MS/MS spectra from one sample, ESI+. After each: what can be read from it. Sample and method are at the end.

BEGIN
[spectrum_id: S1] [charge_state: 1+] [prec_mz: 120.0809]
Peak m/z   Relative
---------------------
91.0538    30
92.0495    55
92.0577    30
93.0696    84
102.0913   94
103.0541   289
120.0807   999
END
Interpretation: Composition C8H10N+; not identified further. Likely class: Organonitrogen compounds. Estimated probability 1.00. RT = 3.1 min.
Assigned peaks: 103.0541: C8H7+ (loss of NH3); 93.0696: C7H9+ (loss of HCN); 92.0495: C6H6N+ (loss of C2H4); 91.0538: C7H7+ (loss of CH3N)

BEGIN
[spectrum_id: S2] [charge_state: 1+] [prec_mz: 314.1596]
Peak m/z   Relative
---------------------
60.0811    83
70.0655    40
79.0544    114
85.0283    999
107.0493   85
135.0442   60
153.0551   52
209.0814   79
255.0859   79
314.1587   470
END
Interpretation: Composition C15H24NO6+; not identified further. Likely class: Fatty Acyls. Estimated probability 1.00. RT = 3.1 min.
Assigned peaks: 314.1587: C15H24NO6+ precursor; 255.0859: C12H15O6+ (loss of C3H9N); 209.0814: C11H13O4+ (loss of C4H11NO2); 153.0551: C8H9O3+ (loss of C7H15NO3); 135.0442: C8H7O2+ (loss of C7H17NO4); 107.0493: C7H7O+; 85.0283: C4H5O2+; 79.0544: C6H7+; 70.0655: C4H8N+; 60.0811: C3H10N+

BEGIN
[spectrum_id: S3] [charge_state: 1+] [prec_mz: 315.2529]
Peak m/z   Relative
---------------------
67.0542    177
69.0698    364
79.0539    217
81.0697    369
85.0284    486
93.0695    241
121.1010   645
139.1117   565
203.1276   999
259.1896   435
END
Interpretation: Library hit: Dibutyl sebacate; C18H34O4; [M+H]+; CCCCOC(=O)CCCCCCCCC(=O)OCCCC. Compound class: Lipids and lipid-like molecules / Fatty Acyls. RT = 3.2 min.
Assigned peaks: 259.1896: C14H27O4+ (*OC(=O)CCCCCCCCC(=O)OCCCC); 203.1276: C10H19O4+ (loss of C8H16); 139.1117: C9H15O+ (loss of C9H20O3); 121.1010: C9H13+ (loss of C9H22O4); 93.0695: C7H9+; 81.0697: C6H9+; 79.0539: C6H7+; 69.0698: C5H9+; 67.0542: C5H7+

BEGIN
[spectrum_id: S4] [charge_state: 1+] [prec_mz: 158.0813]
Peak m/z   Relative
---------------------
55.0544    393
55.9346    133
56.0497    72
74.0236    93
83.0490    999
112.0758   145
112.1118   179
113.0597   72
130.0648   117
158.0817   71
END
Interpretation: Composition C7H12NO3+; not identified further. Estimated probability 1.00. RT = 3.2 min.
Assigned peaks: 158.0817: C7H12NO3+ precursor; 113.0597: C6H9O2+ (loss of CH3NO); 112.0758: C6H10NO+ (loss of CH2O2); 83.0490: C5H7O+ (loss of C2H5NO2); 74.0236: C2H4NO2+ (loss of C5H8O); 56.0497: C3H6N+ (loss of C4H6O3); 55.0544: C4H7+ (loss of C3H5NO3)

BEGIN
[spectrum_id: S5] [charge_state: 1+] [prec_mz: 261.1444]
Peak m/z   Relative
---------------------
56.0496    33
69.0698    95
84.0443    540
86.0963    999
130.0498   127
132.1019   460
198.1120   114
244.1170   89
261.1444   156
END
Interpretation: Level 2: gamma-Glutamylleucine | C11H20N2O5 | [M+H]+ | CC(C)CC(N=C(O)CCC(N)C(=O)O)C(=O)O Regioisomers cannot be ruled out by MS2. Belongs to Organic acids and derivatives > Carboxylic acids and derivatives. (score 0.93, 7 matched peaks). RT = 3.2 min.
Assigned peaks: 261.1444: C11H21N2O5+ precursor; 244.1170: C11H18NO5+ (loss of NH3); 198.1120: C10H16NO3+ (loss of CH5NO2); 132.1019: C6H14NO2+ (loss of C5H7NO3); 130.0498: C5H8NO3+ (loss of C6H13NO2); 86.0963: C5H12N+ (loss of C6H9NO5); 84.0443: C4H6NO+ (loss of C7H15NO4); 56.0496: C3H6N+

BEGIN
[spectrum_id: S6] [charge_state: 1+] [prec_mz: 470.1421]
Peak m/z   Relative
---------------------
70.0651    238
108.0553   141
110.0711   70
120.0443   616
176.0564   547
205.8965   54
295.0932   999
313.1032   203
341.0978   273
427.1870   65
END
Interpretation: Ion C20H20N7O7+, likely [M+H]+ of C20H19N7O7; structure open. Likely class: Carboxylic acids and derivatives. Estimated probability 0.95. RT = 3.2 min.
Possible structures for C20H19N7O7 [M+H]+ (probability): N=c1nc(O)c2nc(CN(C=O)c3ccc(C(=O)NC(CCC(=O)O)C(=O)O)cc3)cnc2[nH]1 (0.45); other (0.55)
Assigned peaks: 341.0978: C15H13N6O4+ (loss of C5H7NO3); 176.0564: C7H6N5O+; 120.0443: C7H6NO+; 110.0711: C5H8N3+; 108.0553: C5H6N3+; 70.0651: C4H8N+

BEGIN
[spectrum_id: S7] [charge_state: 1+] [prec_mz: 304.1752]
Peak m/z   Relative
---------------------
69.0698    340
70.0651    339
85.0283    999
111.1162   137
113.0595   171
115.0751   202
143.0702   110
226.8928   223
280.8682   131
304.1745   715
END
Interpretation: [M+H]+ of CAR 7:1;O2, C14H25NO6 (rule-based lipid annotation). RT = 3.2 min.
Assigned peaks: 304.1745: C14H26NO6+ precursor; 143.0702: C7H11O3+ (loss of C7H15NO3); 115.0751: C6H11O2+ (loss of C8H15NO4); 113.0595: C6H9O2+ (loss of C8H17NO4); 111.1162: C8H15+ (loss of C6H11NO6); 85.0283: C4H5O2+; 70.0651: C4H8N+; 69.0698: C5H9+

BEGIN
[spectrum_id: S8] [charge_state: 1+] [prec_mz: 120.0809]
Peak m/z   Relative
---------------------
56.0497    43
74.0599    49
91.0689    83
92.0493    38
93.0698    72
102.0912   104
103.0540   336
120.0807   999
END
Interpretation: Composition C8H10N+; not identified further. Estimated probability 0.99. RT = 3.2 min.
Assigned peaks: 103.0540: C8H7+ (loss of NH3); 93.0698: C7H9+ (loss of HCN); 92.0493: C6H6N+ (loss of C2H4); 56.0497: C3H6N+ (loss of C5H4)

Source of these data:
Sample origin: Mus musculus
MS platform: Q Exactive
Study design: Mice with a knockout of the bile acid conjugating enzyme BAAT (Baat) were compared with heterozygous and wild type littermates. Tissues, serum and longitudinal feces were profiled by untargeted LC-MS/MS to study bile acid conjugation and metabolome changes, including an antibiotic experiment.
Material: liver
Genotype: wild type
Extract: 70% methanol
Title: BAAT knockout mouse metabolome
Keywords: Mouse, bile acid, BAAT
